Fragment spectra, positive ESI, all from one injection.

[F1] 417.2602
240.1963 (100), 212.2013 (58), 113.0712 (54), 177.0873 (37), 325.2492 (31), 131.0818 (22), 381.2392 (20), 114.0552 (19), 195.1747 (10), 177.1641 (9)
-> C20H37N2O7+; most likely C20H36N2O7 as [M+H]+. No structure assigned. tR 4.9 min.
Peak formulas, by exact mass: 113.0712 C5H9N2O+; 114.0552 C5H8NO2+; 131.0818 C5H11N2O2+; 177.0873 C6H13N2O4+; 177.1641 C13H21+; 195.1747 C13H23O+; 212.2013 C13H26NO+; 240.1963 C14H26NO2+; 325.2492 C18H33N2O3+; 381.2392 C20H33N2O5+

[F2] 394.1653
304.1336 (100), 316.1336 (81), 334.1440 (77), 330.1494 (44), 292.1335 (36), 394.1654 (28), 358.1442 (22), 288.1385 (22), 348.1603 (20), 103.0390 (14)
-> C23H24NO5+; most likely C23H23NO5 as [M+H]+. No structure assigned. tR 5.1 min.
Peak formulas, by exact mass: 103.0390 C4H7O3+; 288.1385 C20H18NO+; 292.1335 C19H18NO2+; 304.1336 C20H18NO2+; 316.1336 C21H18NO2+; 330.1494 C22H20NO2+; 334.1440 C21H20NO3+; 348.1603 C22H22NO3+; 358.1442 C23H20NO3+; 394.1654 precursor

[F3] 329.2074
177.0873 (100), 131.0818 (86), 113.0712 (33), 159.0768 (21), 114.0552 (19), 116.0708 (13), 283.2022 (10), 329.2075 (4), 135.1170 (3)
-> C16H29N2O5+; most likely C16H28N2O5 as [M+H]+. No structure assigned. Likely class: Carboxylic acids and derivatives. tR 5.1 min.
Peak formulas, by exact mass: 113.0712 C5H9N2O+; 114.0552 C5H8NO2+; 116.0708 C5H10NO2+; 131.0818 C5H11N2O2+; 159.0768 C6H11N2O3+; 177.0873 C6H13N2O4+; 283.2022 C15H27N2O3+; 329.2075 precursor

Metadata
Organism: Streptomyces sp.
Mass spectrometer: Q Exactive
Preparation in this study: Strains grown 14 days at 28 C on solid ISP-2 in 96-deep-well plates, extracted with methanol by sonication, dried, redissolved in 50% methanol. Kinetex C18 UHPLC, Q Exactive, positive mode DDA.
Run details: extract: methanol; material: culture extract; time: 14 days; medium: ISP-2 agar; method: C18 reversed phase, positive mode DDA, Q Exactive
Study: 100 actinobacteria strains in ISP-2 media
